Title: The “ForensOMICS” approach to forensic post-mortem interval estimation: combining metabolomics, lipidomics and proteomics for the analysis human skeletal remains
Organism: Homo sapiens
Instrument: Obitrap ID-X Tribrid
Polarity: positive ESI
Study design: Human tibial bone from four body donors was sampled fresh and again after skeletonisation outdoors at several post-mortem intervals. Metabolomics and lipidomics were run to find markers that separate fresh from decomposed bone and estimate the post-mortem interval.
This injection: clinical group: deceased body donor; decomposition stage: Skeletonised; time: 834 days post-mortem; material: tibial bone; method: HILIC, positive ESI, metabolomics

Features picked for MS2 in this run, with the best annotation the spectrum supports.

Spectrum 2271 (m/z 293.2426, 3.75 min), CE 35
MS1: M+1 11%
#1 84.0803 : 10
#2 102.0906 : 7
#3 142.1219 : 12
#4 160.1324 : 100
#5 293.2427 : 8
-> C14H32N2O4, seen as [M+H]+. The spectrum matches Edetol, CC(O)CN(CCN(CC(C)O)CC(C)O)CC(C)O (MSI level 2). Class: Organonitrogen compounds.
Fragment ions: 293.2427 C14H33N2O4+ precursor; 160.1324 C8H18NO2+; 142.1219 C8H16NO+; 102.0906 C5H12NO+; 84.0803 C5H10N+

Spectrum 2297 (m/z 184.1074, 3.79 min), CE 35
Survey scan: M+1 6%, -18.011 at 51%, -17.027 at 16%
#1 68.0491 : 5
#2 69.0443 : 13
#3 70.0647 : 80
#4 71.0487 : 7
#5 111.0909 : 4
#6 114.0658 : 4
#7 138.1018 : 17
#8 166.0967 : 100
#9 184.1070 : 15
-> Composition C8H14N3O2+; not identified further.
Fragment ions: 184.1070 C8H14N3O2+ precursor; 166.0967 C8H12N3O+ (loss of H2O); 138.1018 C7H12N3+ (loss of CH2O2); 114.0658 C4H8N3O+ (loss of C4H6O); 111.0909 C6H11N2+ (loss of C2H3NO2); 71.0487 C4H7O+; 70.0647 C4H8N+; 69.0443 C3H5N2+; 68.0491 C4H6N+

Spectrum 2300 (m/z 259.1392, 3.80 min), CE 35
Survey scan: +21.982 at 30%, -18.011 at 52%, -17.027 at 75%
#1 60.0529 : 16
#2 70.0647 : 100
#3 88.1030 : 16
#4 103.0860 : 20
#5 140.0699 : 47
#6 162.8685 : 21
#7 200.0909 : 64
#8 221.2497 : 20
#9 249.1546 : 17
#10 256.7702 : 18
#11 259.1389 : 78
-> Composition C10H19N4O4+; not identified further. Another ion of the same compound would help confirm this.
Fragment ions: 259.1389 C10H19N4O4+ precursor; 200.0909 C9H14NO4+ (loss of CH5N3); 140.0699 C7H10NO2+; 103.0860 C4H11N2O+; 70.0647 C4H8N+

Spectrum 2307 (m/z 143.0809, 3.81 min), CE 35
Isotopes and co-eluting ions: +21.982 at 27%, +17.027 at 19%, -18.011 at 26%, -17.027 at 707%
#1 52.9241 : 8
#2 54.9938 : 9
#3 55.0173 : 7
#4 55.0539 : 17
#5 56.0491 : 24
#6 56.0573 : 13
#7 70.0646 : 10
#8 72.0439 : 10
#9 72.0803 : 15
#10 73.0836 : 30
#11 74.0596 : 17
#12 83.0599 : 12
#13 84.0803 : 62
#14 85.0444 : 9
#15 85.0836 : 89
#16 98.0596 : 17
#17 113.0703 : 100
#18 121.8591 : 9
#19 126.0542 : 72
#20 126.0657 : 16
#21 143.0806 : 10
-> Composition C6H11N2O2+; not identified further.
Fragment ions: 143.0806 C6H11N2O2+ precursor; 126.0542 C6H8NO2+ (loss of NH3); 113.0703 C5H9N2O+ (loss of CH2O); 98.0596 C5H8NO+ (loss of CH3NO); 84.0803 C5H10N+ (loss of CHNO2); 83.0599 C4H7N2+ (loss of C2H4O2); 74.0596 C3H8NO+ (loss of C3H3NO); 72.0803 C4H10N+ (loss of C2HNO2); 72.0439 C3H6NO+ (loss of C3H5NO); 70.0646 C4H8N+ (loss of C2H3NO2); 56.0491 C3H6N+ (loss of C3H5NO2); 55.0539 C4H7+ (loss of C2H4N2O2); 55.0173 C3H3O+ (loss of C3H8N2O)

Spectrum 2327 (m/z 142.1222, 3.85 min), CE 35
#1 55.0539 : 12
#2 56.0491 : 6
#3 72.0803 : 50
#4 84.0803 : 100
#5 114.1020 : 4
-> Composition C8H16NO+; not identified further. May be an in-source fragment.
Fragment ions: 84.0803 C5H10N+ (loss of C3H6O); 72.0803 C4H10N+ (loss of C4H6O); 56.0491 C3H6N+ (loss of C5H10O); 55.0539 C4H7+ (loss of C4H9NO)

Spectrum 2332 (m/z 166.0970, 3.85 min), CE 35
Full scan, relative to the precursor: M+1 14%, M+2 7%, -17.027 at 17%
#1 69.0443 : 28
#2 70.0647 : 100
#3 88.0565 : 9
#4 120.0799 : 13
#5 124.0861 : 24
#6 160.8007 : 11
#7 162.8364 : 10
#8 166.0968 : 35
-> Composition C8H12N3O+; not identified further.
Fragment ions: 166.0968 C8H12N3O+ precursor; 124.0861 C6H10N3+ (loss of C2H2O); 70.0647 C4H8N+ (loss of C4H4N2O); 69.0443 C3H5N2+ (loss of C5H7NO)

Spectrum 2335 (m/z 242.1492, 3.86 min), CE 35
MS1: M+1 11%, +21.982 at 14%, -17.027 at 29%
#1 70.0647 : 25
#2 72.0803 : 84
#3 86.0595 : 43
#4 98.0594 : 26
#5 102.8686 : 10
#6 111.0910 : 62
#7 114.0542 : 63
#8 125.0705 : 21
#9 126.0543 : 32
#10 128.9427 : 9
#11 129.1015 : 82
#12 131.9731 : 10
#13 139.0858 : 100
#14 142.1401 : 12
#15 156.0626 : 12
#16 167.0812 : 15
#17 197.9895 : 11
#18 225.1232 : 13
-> Tentative composition C11H20N3O3+. Likely class: Carboxylic acids and derivatives.
Fragment ions: 225.1232 C11H17N2O3+ (loss of NH3); 167.0812 C8H11N2O2+ (loss of C3H9NO); 139.0858 C7H11N2O+; 129.1015 C6H13N2O+; 126.0543 C6H8NO2+; 125.0705 C6H9N2O+; 114.0542 C5H8NO2+; 111.0910 C6H11N2+; 98.0594 C5H8NO+; 86.0595 C4H8NO+; 72.0803 C4H10N+; 70.0647 C4H8N+

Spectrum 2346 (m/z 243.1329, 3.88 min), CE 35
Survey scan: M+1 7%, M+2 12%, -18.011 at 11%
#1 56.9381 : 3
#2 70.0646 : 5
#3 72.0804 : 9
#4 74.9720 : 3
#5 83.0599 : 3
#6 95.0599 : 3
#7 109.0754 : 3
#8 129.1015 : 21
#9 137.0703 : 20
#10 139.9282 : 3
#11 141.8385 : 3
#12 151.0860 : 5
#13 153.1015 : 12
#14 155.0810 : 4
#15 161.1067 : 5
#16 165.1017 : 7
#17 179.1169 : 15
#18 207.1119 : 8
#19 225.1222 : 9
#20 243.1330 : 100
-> Ion C11H19N2O4+, likely [M+H]+ of C11H18N2O4; structure open.
Fragment ions: 243.1330 C11H19N2O4+ precursor; 225.1222 C11H17N2O3+ (loss of H2O); 207.1119 C11H15N2O2+ (loss of 2 H2O); 179.1169 C10H15N2O+ (loss of CH2O2 + H2O); 165.1017 C9H13N2O+ (loss of C2H6O3); 161.1067 C10H13N2+ (loss of CH6O4); 155.0810 C7H11N2O2+ (loss of C4H8O2); 153.1015 C8H13N2O+ (loss of C3H6O3); 151.0860 C8H11N2O+ (loss of C3H8O3); 137.0703 C7H9N2O+; 129.1015 C6H13N2O+; 109.0754 C6H9N2+; 95.0599 C5H7N2+; 83.0599 C4H7N2+; 72.0804 C4H10N+; 70.0646 C4H8N+

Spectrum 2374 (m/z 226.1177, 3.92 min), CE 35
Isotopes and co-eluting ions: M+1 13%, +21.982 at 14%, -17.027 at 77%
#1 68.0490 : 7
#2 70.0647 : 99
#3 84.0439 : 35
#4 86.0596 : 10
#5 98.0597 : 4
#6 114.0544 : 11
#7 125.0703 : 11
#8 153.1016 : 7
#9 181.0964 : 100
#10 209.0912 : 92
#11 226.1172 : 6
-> Composition C10H16N3O3+; not identified further. Likely class: Carboxylic acids and derivatives.
Fragment ions: 226.1172 C10H16N3O3+ precursor; 209.0912 C10H13N2O3+ (loss of NH3); 181.0964 C9H13N2O2+ (loss of CH3NO); 153.1016 C8H13N2O+ (loss of C2H3NO2); 125.0703 C6H9N2O+; 114.0544 C5H8NO2+; 98.0597 C5H8NO+; 86.0596 C4H8NO+; 84.0439 C4H6NO+; 70.0647 C4H8N+; 68.0490 C4H6N+

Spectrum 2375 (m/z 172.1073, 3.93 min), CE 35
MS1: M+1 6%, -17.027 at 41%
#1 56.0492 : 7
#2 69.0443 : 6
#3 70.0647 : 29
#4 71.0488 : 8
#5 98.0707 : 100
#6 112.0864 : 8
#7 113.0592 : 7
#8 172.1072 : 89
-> Ion C7H14N3O2+, likely [M+H]+ of C7H13N3O2; structure open.
Fragment ions: 172.1072 C7H14N3O2+ precursor; 113.0592 C6H9O2+ (loss of CH5N3); 112.0864 C5H10N3+ (loss of C2H4O2); 98.0707 C4H8N3+ (loss of C3H6O2); 71.0488 C4H7O+; 70.0647 C4H8N+; 69.0443 C3H5N2+; 56.0492 C3H6N+

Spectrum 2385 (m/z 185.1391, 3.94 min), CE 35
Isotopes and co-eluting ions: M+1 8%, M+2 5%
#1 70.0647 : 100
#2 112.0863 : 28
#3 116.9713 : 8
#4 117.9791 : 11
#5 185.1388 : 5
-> Composition C8H17N4O+; not identified further.
Fragment ions: 185.1388 C8H17N4O+ precursor; 112.0863 C5H10N3+ (loss of C3H7NO); 70.0647 C4H8N+

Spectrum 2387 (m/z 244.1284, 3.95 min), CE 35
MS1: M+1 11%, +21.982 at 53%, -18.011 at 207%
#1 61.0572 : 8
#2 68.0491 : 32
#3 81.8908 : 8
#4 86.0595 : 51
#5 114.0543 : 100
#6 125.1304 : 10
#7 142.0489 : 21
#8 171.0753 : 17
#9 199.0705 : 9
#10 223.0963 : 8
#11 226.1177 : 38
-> Composition C10H18N3O4+; not identified further. Likely class: Carboxylic acids and derivatives.
Fragment ions: 226.1177 C10H16N3O3+ (loss of H2O); 199.0705 C8H11N2O4+ (loss of C2H7N); 171.0753 C7H11N2O3+ (loss of C3H7NO); 142.0489 C6H8NO3+; 114.0543 C5H8NO2+; 86.0595 C4H8NO+; 68.0491 C4H6N+

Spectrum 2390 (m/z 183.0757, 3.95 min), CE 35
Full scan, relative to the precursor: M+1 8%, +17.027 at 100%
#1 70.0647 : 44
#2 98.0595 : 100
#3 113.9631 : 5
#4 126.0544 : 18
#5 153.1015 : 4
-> Composition C8H11N2O3+; not identified further.
Fragment ions: 126.0544 C6H8NO2+ (loss of C2H3NO); 98.0595 C5H8NO+ (loss of C3H3NO2); 70.0647 C4H8N+

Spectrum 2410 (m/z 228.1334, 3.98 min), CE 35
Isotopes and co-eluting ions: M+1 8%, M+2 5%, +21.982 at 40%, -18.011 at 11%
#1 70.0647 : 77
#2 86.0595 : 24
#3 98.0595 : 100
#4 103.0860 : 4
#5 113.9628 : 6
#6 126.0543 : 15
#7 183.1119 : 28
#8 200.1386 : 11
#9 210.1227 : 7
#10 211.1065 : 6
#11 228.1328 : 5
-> Tentative composition C10H18N3O3+. Likely class: Carboxylic acids and derivatives.
Chance of each structure for C10H17N3O3 [M+H]+: NC(=O)CCCNC(=O)C1CCCN1C=O (in silico), p=0.11; none of these, p=0.89
Fragment ions: 228.1328 C10H18N3O3+ precursor; 211.1065 C10H15N2O3+ (loss of NH3); 210.1227 C10H16N3O2+ (loss of H2O); 200.1386 C9H18N3O2+ (loss of CO); 183.1119 C9H15N2O2+ (loss of CH3NO); 126.0543 C6H8NO2+; 103.0860 C4H11N2O+; 98.0595 C5H8NO+; 86.0595 C4H8NO+; 70.0647 C4H8N+

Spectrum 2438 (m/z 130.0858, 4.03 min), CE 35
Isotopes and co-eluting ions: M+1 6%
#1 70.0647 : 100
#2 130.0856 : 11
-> Composition C6H12NO2+; not identified further.
Chance of each structure for C6H11NO2 [M+H]+: O=C(O)CC1CCCN1, p=0.21; Methyl D-prolinate, COC(=O)C1CCCN1, p=0.05; none of these, p=0.74
Fragment ions: 130.0856 C6H12NO2+ precursor; 70.0647 C4H8N+ (loss of C2H4O2)

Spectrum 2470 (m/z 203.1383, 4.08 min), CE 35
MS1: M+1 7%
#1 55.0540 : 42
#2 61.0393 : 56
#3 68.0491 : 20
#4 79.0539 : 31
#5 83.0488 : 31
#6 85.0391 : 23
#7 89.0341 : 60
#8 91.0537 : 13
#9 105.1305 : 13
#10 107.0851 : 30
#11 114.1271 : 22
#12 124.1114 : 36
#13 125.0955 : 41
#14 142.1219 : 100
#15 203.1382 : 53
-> Ion C9H19N2O3+, likely [M+H]+ of C9H18N2O3; structure open.
Fragment ions: 203.1382 C9H19N2O3+ precursor; 142.1219 C8H16NO+ (loss of CH3NO2); 125.0955 C8H13O+ (loss of CH6N2O2); 124.1114 C8H14N+ (loss of CH5NO3); 114.1271 C7H16N+ (loss of C2H3NO3); 107.0851 C8H11+ (loss of CH8N2O3); 91.0537 C7H7+; 89.0341 C2H5N2O2+; 85.0391 C3H5N2O+; 83.0488 C5H7O+; 79.0539 C6H7+; 68.0491 C4H6N+; 55.0540 C4H7+

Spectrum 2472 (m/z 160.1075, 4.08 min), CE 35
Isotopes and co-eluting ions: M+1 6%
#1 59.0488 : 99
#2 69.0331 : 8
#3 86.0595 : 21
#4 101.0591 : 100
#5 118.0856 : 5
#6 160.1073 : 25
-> Composition C6H14N3O2+; not identified further. Likely class: Carboxylic acids and derivatives.
Fragment ions: 160.1073 C6H14N3O2+ precursor; 118.0856 C5H12NO2+ (loss of CH2N2); 101.0591 C5H9O2+ (loss of CH5N3); 86.0595 C4H8NO+ (loss of C2H6N2O); 69.0331 C4H5O+ (loss of C2H9N3O); 59.0488 C3H7O+

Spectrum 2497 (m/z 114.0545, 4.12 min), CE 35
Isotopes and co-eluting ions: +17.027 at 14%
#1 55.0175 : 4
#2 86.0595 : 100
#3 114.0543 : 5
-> Composition C5H8NO2+; not identified further.
Chance of each structure: 5-aminolevulinic acid, NCC(=O)CCC(=O)O as [M+H-H2O]+, p=0.14; N=C1CCCC(=O)O1 as [M+H]+ (in silico), p=0.08; Glutarimide, O=C1CCCC(=O)N1 as [M+H]+, p=0.07; none of these, p=0.71
Fragment ions: 114.0543 C5H8NO2+ precursor; 86.0595 C4H8NO+ (loss of CO); 55.0175 C3H3O+ (loss of C2H5NO)

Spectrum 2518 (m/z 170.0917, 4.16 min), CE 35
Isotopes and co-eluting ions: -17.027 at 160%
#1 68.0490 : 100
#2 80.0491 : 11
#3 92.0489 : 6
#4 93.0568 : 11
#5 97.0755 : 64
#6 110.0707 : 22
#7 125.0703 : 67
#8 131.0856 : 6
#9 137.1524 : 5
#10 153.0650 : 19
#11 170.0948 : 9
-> Ion C7H12N3O2+, likely [M+H]+ of C7H11N3O2; structure open. Likely class: Carboxylic acids and derivatives.
Fragment ions: 153.0650 C7H9N2O2+ (loss of NH3); 125.0703 C6H9N2O+ (loss of CH3NO); 110.0707 C5H8N3+ (loss of C2H4O2); 97.0755 C5H9N2+ (loss of C2H3NO2); 93.0568 C6H7N+•; 92.0489 C6H6N+ (loss of CH6N2O2); 80.0491 C5H6N+ (loss of C2H6N2O2); 68.0490 C4H6N+

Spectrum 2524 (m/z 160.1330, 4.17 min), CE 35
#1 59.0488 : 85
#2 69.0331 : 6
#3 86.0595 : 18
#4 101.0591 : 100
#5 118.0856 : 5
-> Composition C8H18NO2+; not identified further. May be an in-source fragment.
Fragment ions: 118.0856 C5H12NO2+ (loss of C3H6); 101.0591 C5H9O2+ (loss of C3H9N); 86.0595 C4H8NO+ (loss of C4H10O); 69.0331 C4H5O+ (loss of C4H13NO); 59.0488 C3H7O+

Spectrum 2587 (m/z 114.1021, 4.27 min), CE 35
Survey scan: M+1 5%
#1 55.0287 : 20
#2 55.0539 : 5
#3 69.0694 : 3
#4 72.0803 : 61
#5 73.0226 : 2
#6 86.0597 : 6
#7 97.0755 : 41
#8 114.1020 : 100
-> Ion C5H12N3+, likely [M+H]+ of C5H11N3; structure open.
Chance of each structure for C5H11N3 [M+H]+: 2-but-3-enylguanidine, C=CCCN=C(N)N, p=0.05; pyrrolidine-1-carboximidamide, N=C(N)N1CCCC1, p=0.05; 4,5,6,7-tetrahydro-1H-1,3-diazepin-2-amine, NC1=NCCCCN1, p=0.03; none of these, p=0.87
Fragment ions: 114.1020 C5H12N3+ precursor; 97.0755 C5H9N2+ (loss of NH3); 72.0803 C4H10N+ (loss of CH2N2); 55.0539 C4H7+ (loss of CH5N3); 55.0287 C2H3N2+ (loss of C3H9N)

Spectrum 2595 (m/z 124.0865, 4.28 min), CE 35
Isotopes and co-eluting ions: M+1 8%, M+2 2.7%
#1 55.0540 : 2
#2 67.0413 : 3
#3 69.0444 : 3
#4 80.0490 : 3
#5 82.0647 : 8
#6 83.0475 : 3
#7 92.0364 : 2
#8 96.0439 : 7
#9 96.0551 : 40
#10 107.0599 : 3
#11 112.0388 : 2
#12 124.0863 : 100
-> Composition C6H10N3+; not identified further.
Fragment ions: 124.0863 C6H10N3+ precursor; 107.0599 C6H7N2+ (loss of NH3); 96.0551 C4H6N3+ (loss of C2H4); 82.0647 C5H8N+ (loss of CH2N2); 80.0490 C5H6N+ (loss of CH4N2); 69.0444 C3H5N2+ (loss of C3H5N); 55.0540 C4H7+ (loss of C2H3N3)
